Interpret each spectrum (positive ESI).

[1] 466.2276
70.0631: 39
106.0284: 80
107.0488: 103 C7H7O+
124.0392: 159
131.0490: 26
135.0800: 84 C9H11O+
137.0595: 84 C8H9O2+
151.0391: 24
151.0749: 24
163.0751: 489 C10H11O2+
164.0788: 32
167.0701: 708 C9H11O3+
168.0730: 21
181.0494: 188 C9H9O4+
181.0852: 57 C10H13O3+
193.0853: 55 C11H13O3+
195.1016: 513 C11H15O3+
211.0967: 138 C11H15O4+
213.1118: 1000 C11H17O4+
214.1153: 64
268.0800: 100
287.1481: 425 C14H23O6+
Result: C20H36NO11+; most likely C20H32O11 as [M+NH4]+. No structure assigned. Retention time: 157 s.
Structure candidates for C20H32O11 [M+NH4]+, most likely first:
COc1cc(CCCO)cc(OC)c1OC(CO)COC1OC(CO)C(O)C(O)C1O (in silico) (0.14)
COc1cc(OC(CO)COC2OC(CO)C(O)C(O)C2O)c(OC)cc1CCCO (0.06)
something else (0.80)

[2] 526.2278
85.0283: 56 C4H5O2+
123.0437: 28 C7H7O2+
131.0491: 48 C9H7O+
137.0596: 470 C8H9O2+
140.0680: 43
149.0595: 88 C9H9O2+
151.0751: 354 C9H11O2+
161.0599: 57 C10H9O2+
161.0963: 35 C11H13O+
163.0751: 1000 C10H11O2+
164.0783: 41
175.0751: 222 C11H11O2+
181.0491: 50
189.0908: 292 C12H13O2+
193.0857: 29
207.1012: 182 C12H15O3+
241.0862: 28 C15H13O3+
253.1225: 33
267.1574: 34
271.0959: 157 C16H15O4+
273.1117: 129 C16H17O4+
297.1125: 33
299.1273: 299 C18H19O4+
300.1312: 27
317.0847: 81
317.1378: 881 C18H21O5+
318.1412: 91
329.1379: 30 C19H21O5+
Result: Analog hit: a known compound | COc1ccc(C2Oc3c(OC)cc(CCCO)cc3C2COC2OC(CO)C(O)C(O)C2O)cc1OC | [M+NH4]+ | delta -28.0313 | -C2H4. So [M+NH4]+ of C25H32O11. The formula is firmer than the structure. Retention time: 176 s.

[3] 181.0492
56.9650: 26
65.0387: 44 C5H5+
67.0543: 21 C5H7+
69.0335: 16 C4H5O+
82.0412: 14
85.0283: 38 C4H5O2+ (loss of C5H4O2)
93.0698: 15 C7H9+ (loss of C2O4)
95.0490: 22 C6H7O+ (loss of C3H2O3)
95.0854: 13
97.0647: 26 C6H9O+ (loss of C3O3)
99.0439: 15 C5H7O2+ (loss of C4H2O2)
107.0854: 13
110.0362: 28 C6H6O2+•
111.0441: 23 C6H7O2+ (loss of C3H2O2)
119.0491: 30 C8H7O+ (loss of CH2O3)
121.0647: 18
121.1010: 30
125.0596: 29 C7H9O2+ (loss of C2O2)
135.0803: 25
137.0596: 137 C8H9O2+ (loss of CO2)
138.0310: 17 C7H6O3+•
140.0682: 13
142.0259: 39 C6H6O4+•
151.0752: 50
153.0543: 14 C8H9O3+ (loss of CO)
163.0751: 26
171.0649: 121
181.0493: 1000 precursor
Result: Ion formula C9H9O4+; adduct and structure open. Possibly formed in the source. Retention time: 181 s.

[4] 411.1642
69.0333: 78 C4H5O+
85.0283: 291 C4H5O2+
95.0490: 53 C6H7O+
97.0284: 109 C5H5O2+
99.0437: 64 C5H7O2+
127.0387: 102 C6H7O3+
145.0494: 56 C6H9O4+
145.0643: 74 C10H9O+
159.0799: 84 C11H11O+
167.0694: 72 C9H11O3+
173.0600: 61 C11H9O2+
173.0959: 92 C12H13O+
181.0492: 72 C9H9O4+
187.0753: 93 C12H11O2+
189.0915: 61 C12H13O2+
201.0908: 223 C13H13O2+
205.0857: 47 C12H13O3+
219.1011: 64 C13H15O3+
233.1169: 583 C14H17O3+
234.1193: 71
249.1117: 1000 C14H17O4+
250.1140: 83
278.1608: 129
310.0878: 59
391.1129: 65
392.2113: 54
393.1813: 123
393.2334: 101
Result: Ion formula C20H27O9+; adduct and structure open. Retention time: 184 s.

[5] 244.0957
55.0544: 44 C4H7+
57.0337: 42 C3H5O+
67.0543: 35
81.0698: 30
83.0854: 58 C6H11+
84.0806: 214 C5H10N+
85.0507: 26
97.1010: 203
107.0853: 56
125.0959: 282
135.0802: 25
141.0907: 71
145.0273: 43 C4H6ClN4+ (loss of C5H9NO)
158.0352: 33
159.0303: 91
171.0428: 250 C6H8ClN4+ (loss of C3H7NO)
171.1010: 41
172.0509: 29
184.0380: 78 C6H7ClN5+ (loss of C3H8O)
189.1118: 266
192.1239: 97 C9H14N5+ (loss of HClO)
198.0537: 136 C7H9ClN5+ (loss of C2H6O)
198.1850: 120
226.0848: 45 C9H13ClN5+ (loss of H2O)
227.0927: 1000 C9H14ClN5+•
227.1254: 96
228.0957: 48
244.0955: 881 precursor
Result: C9H15ClN5O+; most likely C9H14ClN5O as [M+H]+. No structure assigned. Retention time: 201 s.
Structure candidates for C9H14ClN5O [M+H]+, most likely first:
N=c1nc(N2CCCCC2)c(Cl)c(N)n1O (in silico) (0.20)
something else (0.80)

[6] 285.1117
57.0337: 28
161.0594: 150 C10H9O2+
193.0647: 43 C14H9O+ (loss of C3H8O3)
199.0963: 30
211.0749: 23
211.0962: 32
221.0593: 152 C15H9O2+ (loss of C2H8O2)
225.0906: 210 C15H13O2+ (loss of C2H4O2)
238.0620: 33
253.0854: 1000 C16H13O3+ (loss of CH4O)
254.0896: 120
270.0880: 27
285.1113: 483 precursor
Result: Ion formula C17H17O4+; adduct and structure open. Retention time: 214 s.

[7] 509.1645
181.0492: 1000 C9H9O4+
182.0527: 48
199.0599: 31
247.0962: 25
275.0909: 107 C15H15O5+
283.0805: 44 C13H15O7+
293.1014: 30
Result: Ion formula C24H29O12+; adduct and structure open. Retention time: 220 s.

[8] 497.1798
89.0595: 67 C4H9O2+
107.0493: 49 C7H7O+
109.0649: 52 C7H9O+
123.0430: 57 C7H7O2+
137.0595: 1000 C8H9O2+
149.0595: 144 C9H9O2+
151.0387: 145 C8H7O3+
153.0546: 49 C8H9O3+
161.0593: 82 C10H9O2+
167.0698: 96 C9H11O3+
177.0544: 606 C10H9O3+
184.0729: 90
271.0952: 93 C16H15O4+
277.0854: 143 C18H13O3+
283.0958: 93 C17H15O4+
297.1115: 51 C18H17O4+
299.0909: 91 C17H15O5+
311.0907: 357 C18H15O5+
315.0860: 156 C17H15O6+
329.1012: 144 C18H17O6+
401.1369: 97 C25H21O5+ (loss of C2H8O4)
421.1642: 73 C25H25O6+ (loss of C2H4O3)
433.1640: 457 C26H25O6+ (loss of CH2O2 + H2O)
434.1679: 76
449.1595: 78 C26H25O7+ (loss of CH4O2)
451.1756: 66 C26H27O7+ (loss of CH2O2)
461.1572: 62
479.1696: 82 C27H27O8+ (loss of H2O)
Result: Ion formula C27H29O9+; adduct and structure open. Retention time: 236 s.

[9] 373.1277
93.0697: 29 C7H9+
95.0490: 25 C6H7O+
95.0853: 26 C7H11+
99.0440: 55 C5H7O2+
109.0284: 31 C6H5O2+
109.0646: 31 C7H9O+
125.0959: 39 C8H13O+
137.0596: 36 C8H9O2+
151.0385: 37 C8H7O3+
153.0543: 34 C8H9O3+
167.0701: 47 C9H11O3+
179.0695: 27 C10H11O3+
251.0697: 133 C16H11O3+
252.0765: 38
270.2063: 29
281.0805: 26 C17H13O4+ (loss of C3H8O3)
294.0840: 33
295.0959: 216 C18H15O4+ (loss of C2H6O3)
296.0994: 35
297.1111: 34 C18H17O4+ (loss of C2H4O3)
311.0906: 65 C18H15O5+ (loss of C2H6O2)
313.1065: 81 C18H17O5+ (loss of C2H4O2)
325.1058: 26 C19H17O5+ (loss of CH4O2)
327.1217: 38 C19H19O5+ (loss of CH2O2)
341.1009: 29 C19H17O6+ (loss of CH4O)
345.1344: 32
355.1162: 26 C20H19O6+ (loss of H2O)
373.1267: 1000 precursor
Result: Ion formula C20H21O7+; adduct and structure open. Retention time: 238 s.

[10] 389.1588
55.0181: 294 C3H3O+
107.0490: 63 C7H7O+
123.0440: 56 C7H7O2+
123.0803: 55 C8H11O+
131.0491: 143 C9H7O+
137.0596: 259 C8H9O2+
149.0595: 82 C9H9O2+
157.0647: 68 C11H9O+
163.0752: 119 C10H11O2+
167.0700: 323 C9H11O3+
175.0752: 156 C11H11O2+
177.0544: 556 C10H9O3+
181.0493: 1000 C9H9O4+
182.0527: 65
183.0652: 56 C9H11O4+
189.0907: 150 C12H13O2+
205.0856: 62 C12H13O3+
209.0806: 703 C11H13O4+
217.0856: 113 C13H13O3+
219.1012: 99 C13H15O3+
235.0961: 50 C13H15O4+
277.0855: 84 C18H13O3+
285.2247: 60
309.1115: 60 C19H17O4+ (loss of C2H8O3)
339.1219: 114 C20H19O5+ (loss of CH6O2)
359.1485: 65 C20H23O6+ (loss of CH2O)
371.1471: 136
389.1574: 514 precursor
Result: Ion formula C21H25O7+; adduct and structure open. Likely class: Furanoid lignans. Retention time: 243 s.

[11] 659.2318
107.0491: 31
137.0596: 103 C8H9O2+
161.0594: 46 C10H9O2+
167.0700: 183 C9H11O3+
173.0595: 30
175.0750: 52 C11H11O2+
181.0492: 1000 C9H9O4+
182.0527: 52
191.0696: 38
205.0852: 29
207.0647: 58 C11H11O4+
209.0803: 67 C11H13O4+
217.0856: 46 C13H13O3+
219.0643: 49 C12H11O4+
221.0803: 91 C12H13O4+
225.0746: 44 C11H13O5+
233.0803: 152 C13H13O4+
235.0960: 167 C13H15O4+
249.0732: 39
261.0748: 62 C14H13O5+
279.0851: 110 C14H15O6+
353.1013: 55 C20H17O6+
385.1275: 85 C21H21O7+
401.1219: 41 C21H21O8+
403.1382: 53 C21H23O8+
415.1379: 311 C22H23O8+
416.1415: 49
433.1491: 44 C22H25O9+
Result: C33H39O14+; most likely C33H38O14 as [M+H]+. No structure assigned. Likely class: Furanoid lignans. Retention time: 252 s.

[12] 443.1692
59.0493: 202 C3H7O+
93.0698: 70 C7H9+
95.0854: 72 C7H11+
99.0439: 111 C5H7O2+
107.0855: 103 C8H11+
109.0646: 63 C7H9O+
123.0802: 69 C8H11O+
125.0961: 116 C8H13O+
149.0960: 70 C10H13O+
153.0907: 81 C9H13O2+
165.0910: 66 C10H13O2+
167.0702: 142 C9H11O3+
175.0757: 64 C11H11O2+
229.0859: 94 C14H13O3+
263.1067: 68 C18H15O2+
291.1008: 125 C19H15O3+
308.1033: 62
319.0959: 92
323.1269: 100 C20H19O4+
336.0981: 72
337.1060: 73 C20H17O5+
339.1217: 134 C20H19O5+
351.1220: 154 C21H19O5+ (loss of C3H8O3)
353.1003: 82
368.1247: 172 C21H20O6+•
369.1877: 107
383.1484: 1000 C22H23O6+ (loss of C2H4O2)
384.1518: 136
Result: Ion formula probably C24H27O8+. Retention time: 255 s.
Structure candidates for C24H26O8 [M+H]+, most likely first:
COCC1OC(=O)c2c(C)oc3c2C1(C)C1=C(C3=O)C2CCC(=O)C2(C)CC1OC(C)=O (0.14)
COCC1OC(=O)c2coc3c2C1(C)C1=C(C3=O)C2(C)CCC(=O)C2(C)CC1OC(C)=O (0.11)
C=C1CC2C3=C(C(OC(C)=O)CC2(C)C1O)C1(C)c2c(coc2C3=O)C(=O)OC1COC (0.04)
something else (0.71)

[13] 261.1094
81.0697: 17 C6H9+
85.0645: 14 C5H9O+
93.0696: 17 C7H9+
95.0487: 15 C6H7O+
95.0853: 22 C7H11+
99.0438: 12 C5H7O2+
105.0697: 15 C8H9+
107.0854: 19 C8H11+
109.0644: 13 C7H9O+
109.1007: 13 C8H13+
119.0854: 21 C9H11+
121.0643: 11 C8H9O+
121.1008: 14 C9H13+
123.0800: 16 C8H11O+
131.0850: 14 C10H11+
133.1007: 19 C10H13+
135.0800: 15 C9H11O+
136.0503: 11
145.1012: 21 C11H13+
147.1163: 13 C11H15+
149.0956: 23 C10H13O+
157.1008: 13 C12H13+
159.1159: 15 C12H15+
173.1315: 13
201.1629: 12
243.1367: 15
243.1736: 18
261.1087: 1000 precursor
Result: C13H18NaO4+; most likely C13H18O4 as [M+Na]+. No structure assigned. Retention time: 263 s.

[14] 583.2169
89.0595: 219 C4H9O2+
123.0418: 144
133.0858: 107 C6H13O3+
137.0596: 707 C8H9O2+
140.0680: 157
145.0643: 110 C10H9O+
149.0591: 119 C9H9O2+
151.0387: 181 C8H7O3+
161.0593: 228 C10H9O2+
167.0700: 1000 C9H11O3+
173.0597: 172 C11H9O2+
175.0750: 131 C11H11O2+
177.0541: 117 C10H9O3+
179.0700: 98 C10H11O3+
181.0494: 239 C9H9O4+
184.0732: 114 C9H12O4+•
191.0697: 136 C11H11O3+
193.0856: 172 C11H13O3+
205.0858: 190 C12H13O3+
207.0648: 152 C11H11O4+
207.0990: 99
209.0805: 128 C11H13O4+
217.0857: 97 C13H13O3+
235.0959: 220 C13H15O4+
329.1013: 143 C18H17O6+
459.1646: 177 C24H27O9+
565.2089: 134
583.2146: 96 precursor
Result: Ion formula C31H35O11+; adduct and structure open. Retention time: 266 s.

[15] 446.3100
59.0493: 497 C3H7O+
71.0491: 282 C4H7O+
81.0697: 173 C6H9+
83.0490: 226 C5H7O+
85.0647: 367 C5H9O+
93.0697: 276 C7H9+
95.0490: 181 C6H7O+
95.0854: 269 C7H11+
99.0440: 453 C5H7O2+
107.0854: 481 C8H11+
109.0646: 265 C7H9O+
109.1010: 165 C8H13+
119.0853: 167 C9H11+
121.1010: 187 C9H13+
123.0802: 273 C8H11O+
125.0959: 1000 C8H13O+
127.0750: 197 C7H11O2+
127.1117: 206 C8H15O+
133.1008: 195 C10H13+
135.0804: 168 C9H11O+
143.1064: 637 C8H15O2+
149.0958: 203 C10H13O+
153.0906: 180 C9H13O2+
167.0700: 176 C9H11O3+
211.1322: 294 C12H19O3+
375.2544: 190
393.2646: 414
411.2769: 324
Result: C23H44NO7+; most likely C23H40O7 as [M+NH4]+. No structure assigned. Retention time: 269 s.

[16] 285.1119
81.0697: 28
95.0853: 39
97.0649: 23
105.0698: 21
107.0490: 82 C7H7O+
107.0853: 28
108.0524: 44
111.0804: 20
121.1009: 22
125.0958: 24
161.0595: 152 C10H9O2+
193.0646: 37
210.0678: 23
221.0594: 131 C15H9O2+ (loss of C2H8O2)
222.0640: 21
225.0907: 274 C15H13O2+ (loss of C2H4O2)
238.0624: 34
249.1841: 22
253.0855: 1000 C16H13O3+ (loss of CH4O)
254.0898: 129
264.1101: 29
266.2465: 24
270.0883: 27
285.1114: 550 precursor
Result: Ion formula C17H17O4+; adduct and structure open. Retention time: 292 s.
Structure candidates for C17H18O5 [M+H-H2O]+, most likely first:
guaiacyl chalcone, COc1cc(C=CC(O)c2ccc(O)c(OC)c2)ccc1O (0.30)
something else (0.70)

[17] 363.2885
71.0491: 130 C4H7O+
81.0698: 141 C6H9+
93.0697: 198 C7H9+
95.0854: 237 C7H11+
99.0439: 365 C5H7O2+
107.0853: 186 C8H11+
109.0647: 112 C7H9O+
109.1011: 213 C8H13+
119.0854: 128 C9H11+
121.1010: 152 C9H13+
123.0802: 87 C8H11O+
125.0960: 94 C8H13O+
127.1115: 107 C8H15O+
133.1010: 200 C10H13+
135.1165: 184 C10H15+
141.0908: 190 C8H13O2+
147.1166: 153 C11H15+
149.1322: 214 C11H17+
151.1114: 124 C10H15O+
153.0908: 143 C9H13O2+
153.1271: 97 C10H17O+
159.1163: 111 C12H15+
161.1320: 109 C12H17+
167.0700: 1000 C9H11O3+
201.1637: 112 C15H21+
217.1947: 134 C16H25+
318.1094: 214
345.2782: 92 C23H37O2+ (loss of H2O)
Result: Ion formula probably C23H39O3+. Retention time: 300 s.

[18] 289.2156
69.0698: 22
71.0854: 44
81.0698: 39 C6H9+
83.0491: 38 C5H7O+
93.0698: 27 C7H9+
95.0853: 38 C7H11+
97.0647: 576 C6H9O+
97.1011: 18
98.0680: 20
99.0803: 46
105.0696: 18 C8H9+
107.0853: 27 C8H11+
109.0646: 390 C7H9O+
109.1010: 24
119.0854: 21 C9H11+
121.1007: 21 C9H13+
123.0802: 43 C8H11O+
133.1007: 22 C10H13+
145.1008: 19 C11H13+
147.1166: 18 C11H15+
159.1167: 21 C12H15+
161.1322: 30 C12H17+
175.1475: 22 C13H19+
227.2191: 22
247.1326: 27
253.1948: 58 C19H25+ (loss of 2 H2O)
271.2050: 69 C19H27O+ (loss of H2O)
289.2155: 1000 precursor
Result: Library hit: Testosterone; C19H28O2; [M+H]+; CC12CCC(=O)C=C1CCC1C2CCC2(C)C(O)CCC12. Retention time: 304 s.

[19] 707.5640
126.0523: 200 C4H9NNaO2+
240.2317: 95 C15H30NO+
262.2136: 197 C15H29NNaO+
299.3051: 21
307.2713: 228 C17H36N2NaO+
308.2745: 23
365.2766: 1000 C19H38N2NaO3+
366.2799: 111
707.5641: 21 precursor
Result: Ion formula C38H76N4NaO6+; adduct and structure open. Likely class: Carboxylic acids and derivatives. Retention time: 307 s.

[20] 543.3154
55.0545: 253 C4H7+
59.0493: 285 C3H7O+
67.0542: 124 C5H7+
69.0698: 102 C5H9+
79.0541: 91 C6H7+
81.0698: 108 C6H9+
83.0854: 636 C6H11+
93.0698: 113 C7H9+
97.1010: 626 C7H13+
107.0853: 226 C8H11+
109.1010: 99 C8H13+
111.0803: 375 C7H11O+
125.0959: 970 C8H13O+
129.0907: 213 C7H13O2+
135.0803: 98 C9H11O+
139.0751: 161 C8H11O2+
143.1064: 172 C8H15O2+
153.0907: 175 C9H13O2+
157.0856: 136 C8H13O3+
171.1012: 106 C9H15O3+
175.0963: 554 C8H15O4+
189.1118: 1000 C9H17O4+
213.1116: 323 C11H17O4+
227.1272: 540 C12H19O4+
355.2108: 409 C19H31O6+
369.2264: 225 C20H33O6+
525.3049: 375 C28H45O9+ (loss of H2O)
543.3162: 568 precursor
Result: Ion formula probably C28H47O10+. Retention time: 329 s.

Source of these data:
Source given for the study: built environment
Mass spectrometer: Q Exactive
Method: C18 positive ESI Q Exactive Plus
Surface location: garbage_can
Material: metal surface swab
Setting: office building
Extract: 50% ethanol
Study: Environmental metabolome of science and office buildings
